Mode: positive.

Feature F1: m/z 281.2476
[81.070,32] (C6H9+)
[83.085,51] (C6H11+)
[95.085,35] (C7H11+)
[97.101,91] (C7H13+)
[109.102,21] (C8H13+)
[111.116,43] (C8H15+)
[125.132,24] (C9H17+)
[245.228,68] (C18H29+ (2 H2O lost))
[263.239,100] (C18H31O+ (H2O lost))
[264.241,22]
ID: C18H33O2+; most likely C18H32O2 as [M+H]+. No structure assigned. Likely class: Fatty Acyls. Estimated probability 0.83. RT 5.9 min.

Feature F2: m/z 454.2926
[216.063,5] (C5H15NO6P+)
[282.280,10] (C18H36NO+)
[283.283,7]
[313.274,100] (C19H37O3+)
[314.277,21]
[393.233,7]
[436.287,14]
[437.280,7]
[452.309,6]
[454.289,32] (C21H45NO7P+ precursor)
ID: lysophosphatidylethanolamine; LPE 16:0; C21H44NO7P; [M+H]+. RT 5.9 min.

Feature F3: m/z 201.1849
[83.085,5] (C6H11+)
[85.102,3] (C6H13+)
[89.061,22]
[95.084,3] (C7H11+)
[97.063,4]
[103.076,14] (C5H11O2+ (C7H14 lost))
[109.100,6]
[121.086,5]
[131.107,5] (C7H15O2+ (C5H10 lost))
[201.185,100] (C12H25O2+ precursor)
ID: Composition C12H25O2+; not identified further. Likely class: Fatty Acyls. Estimated probability 0.99. RT 6.1 min.

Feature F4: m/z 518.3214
[86.097,7] (C5H12N+)
[104.106,24] (C5H14NO+)
[146.981,9] (C2H5NaO4P+)
[184.073,5]
[313.273,12] (C19H37O3+)
[459.250,58] (C21H41NaO7P+ (C3H9N lost))
[460.255,14]
[515.325,7]
[516.326,3]
[518.322,100] (C24H50NNaO7P+ precursor)
ID: [M+Na]+ of C24H50NO7P. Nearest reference: LPC 16:0; the fit is partial. Belongs to lysophosphatidylcholine. RT 6.1 min.

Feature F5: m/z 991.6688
[104.106,7] (C5H14NO+)
[184.073,60] (C5H15NO4P+)
[185.077,7]
[459.244,8]
[496.341,100]
[497.344,21]
[516.203,6]
[518.330,9]
[519.321,7]
[991.680,45] (C48H101N2O14P2+ precursor)
ID: Composition C48H101N2O14P2+; not identified further. Likely class: Glycerophospholipids. Estimated probability 0.98. RT 6.2 min.

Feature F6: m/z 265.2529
[81.072,15]
[95.084,8]
[121.101,11] (C9H13+)
[123.117,7] (C9H15+)
[137.129,7]
[152.153,7]
[163.148,16] (C12H19+)
[195.179,10]
[247.242,46] (C18H31+ (H2O lost))
[265.253,100] (C18H33O+ precursor)
ID: Composition C18H33O+; not identified further. Estimated probability 1.00. RT 6.3 min.

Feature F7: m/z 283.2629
[81.070,43] (C6H9+)
[83.086,38] (C6H11+)
[135.116,56] (C10H15+)
[153.126,40] (C10H17O+)
[163.150,60]
[181.159,66] (C12H21O+)
[247.240,66] (C18H31+ (2 H2O lost))
[265.253,100] (C18H33O+ (H2O lost))
[266.256,44]
[283.263,39] (C18H35O2+ precursor)
ID: Composition C18H35O2+; not identified further. Estimated probability 1.00. RT 6.3 min.

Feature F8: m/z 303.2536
[81.068,13]
[85.100,28] (C6H13+)
[95.085,29] (C7H11+)
[109.100,9]
[123.116,11] (C9H15+)
[211.205,100] (C14H27O+ (C3H8O3 lost))
[212.210,16]
[229.216,9] (C14H29O2+ (C3H6O2 lost))
[285.242,83] (C17H33O3+ (H2O lost))
[286.246,10]
ID: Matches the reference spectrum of MG 14:0: C17H34O4, ion [M+H]+. The spectrum gives chain length, not branching or attachment site. (monoacylglycerol). RT 6.3 min.

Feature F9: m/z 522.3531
[104.107,22] (C5H14NO+)
[105.110,3]
[124.999,6] (C2H6O4P+)
[184.073,46] (C5H15NO4P+)
[185.073,3]
[339.289,4] (C21H39O3+)
[341.307,3] (C21H41O3+)
[504.350,4]
[519.315,3]
[522.356,100] (C26H53NO7P+ precursor)
ID: LPC 18:1, C26H52NO7P, [M+H]+; lysophosphatidylcholine by its class-specific fragments. Double-bond position and branching are not determined. RT 6.4 min.

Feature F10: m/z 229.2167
[83.050,2] (C5H7O+)
[83.085,4] (C6H11+)
[85.101,13] (C6H13+)
[89.059,12]
[95.085,4] (C7H11+)
[103.075,13] (C5H11O2+)
[117.092,5] (C6H13O2+)
[131.107,3] (C7H15O2+ (C7H14 lost))
[159.140,3]
[229.216,100] (C14H29O2+ precursor)
ID: C14H29O2+; most likely C14H28O2 as [M+H]+. No structure assigned. Likely class: Fatty Acyls. Estimated probability 0.97. RT 6.8 min.
Ranked candidates for C14H28O2 [M+H]+: Ethyl dodecanoate, CCCCCCCCCCCC(=O)OCC: 0.08; Myristic acid, CCCCCCCCCCCCCC(=O)O: 0.07; something else: 0.85

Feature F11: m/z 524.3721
[88.040,7] (C3H6NO2+)
[104.107,37] (C5H14NO+)
[125.001,5]
[170.185,5]
[184.074,100]
[341.309,27]
[367.199,5]
[373.210,8]
[522.374,5]
[524.371,84] (C26H55NO7P+ precursor)
ID: lysophosphatidylcholine; LPC 18:0; C26H54NO7P; [M+H]+. Branching and the place of the chain on the backbone are not determined. RT 7.0 min.

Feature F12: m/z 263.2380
[81.069,9] (C6H9+)
[95.086,12] (C7H11+)
[105.070,4] (C8H9+)
[107.089,5]
[121.096,4]
[123.080,5] (C8H11O+)
[133.102,4] (C10H13+)
[179.179,5] (C13H23+ (C5H8O lost))
[245.227,20] (C18H29+ (H2O lost))
[263.237,100] (C18H31O+ precursor)
ID: Composition C18H31O+; not identified further. Estimated probability 0.98. RT 7.1 min.

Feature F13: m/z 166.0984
[107.061,5] (C6H7N2+ (C2H5NO lost))
[124.066,5]
[124.087,100] (C6H10N3+ (C2H2O lost))
[125.072,11] (C6H9N2O+ (C2H3N lost))
[125.085,18]
[148.075,5]
[166.097,82] (C8H12N3O+ precursor)
ID: C8H12N3O+; most likely C8H11N3O as [M+H]+. No structure assigned. Likely class: Organonitrogen compounds. Estimated probability 0.98. RT 7.2 min.
Ranked candidates for C8H11N3O [M+H]+: N-(2,5-dimethylpyrimidin-4-yl)acetamide, CC(=O)Nc1nc(C)ncc1C (in silico): 0.08; N-(2,6-dimethylpyrimidin-4-yl)acetamide, CC(=O)Nc1cc(C)nc(C)n1 (in silico): 0.06; N-(4,6-dimethylpyrimidin-2-yl)acetamide, CC(=O)Nc1nc(C)cc(C)n1: 0.06; something else: 0.80

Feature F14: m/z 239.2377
[81.069,28] (C6H9+)
[83.084,39]
[85.101,88] (C6H13+)
[95.086,100] (C7H11+)
[97.101,31] (C7H13+)
[99.117,20] (C7H15+)
[109.102,27] (C8H13+)
[123.117,15] (C9H15+)
[124.123,11]
[137.131,11]
ID: Composition C16H31O+; not identified further. Likely class: Fatty Acyls. Estimated probability 1.00. RT 7.4 min.

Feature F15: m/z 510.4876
[236.237,43] (C16H30N+)
[237.242,7]
[252.269,7] (C17H34N+)
[264.269,100] (C18H34N+)
[265.271,15]
[282.279,13] (C18H36NO+)
[474.465,18] (C32H60NO+ (2 H2O lost))
[492.479,85] (C32H62NO2+ (H2O lost))
[493.484,35]
[507.399,17]
ID: [M+H]+ of Cer 32:1;O2, C32H63NO3 (rule-based lipid annotation). RT 9.2 min.

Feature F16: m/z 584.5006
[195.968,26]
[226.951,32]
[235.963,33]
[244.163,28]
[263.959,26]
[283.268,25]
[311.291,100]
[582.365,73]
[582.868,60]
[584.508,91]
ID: No annotation. RT 9.3 min.

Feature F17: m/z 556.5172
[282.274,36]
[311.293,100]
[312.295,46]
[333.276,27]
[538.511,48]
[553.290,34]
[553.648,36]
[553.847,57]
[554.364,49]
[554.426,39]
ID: No confident match or formula. RT 9.3 min.

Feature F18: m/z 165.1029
[107.062,6]
[124.088,100]
[125.070,8] (C6H9N2O+ (C3H4 lost))
[145.958,4]
[147.098,6]
[148.077,7] (C9H10NO+ (NH3 lost))
ID: C9H13N2O+ fits the precursor and fragments; [M+H]+ of C9H12N2O. Structure not assigned. RT 9.6 min.

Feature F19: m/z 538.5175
[264.270,100] (C18H34N+)
[265.274,50]
[282.278,47] (C18H36NO+)
[502.484,17]
[520.512,97] (C34H66NO2+ (H2O lost))
[521.513,47]
[522.520,15]
[535.398,17]
[535.433,21]
[536.425,30]
ID: ceramide; Cer 18:1;O2/16:0; C34H67NO3; [M+H]+. RT 9.7 min.

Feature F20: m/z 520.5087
[87.044,10] (C4H7O2+)
[226.957,7]
[236.242,6]
[252.268,7] (C17H34N+)
[264.269,100] (C18H34N+)
[265.274,16]
[282.278,10] (C18H36NO+)
[502.493,9]
[517.366,8]
[520.509,54] (C34H66NO2+ precursor)
ID: Composition C34H66NO2+; not identified further. Likely class: Sphingolipids. Estimated probability 1.00. RT 9.7 min.

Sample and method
Organism or sample type: Homo sapiens
MS platform: impact
Material: feces
Time: day 12
Clinical group: healthy
Method: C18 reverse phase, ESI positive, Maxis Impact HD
Extract: ethanol-water (9:1)
Project: Malawi Legume Study
Keywords: Stool, metabolomics
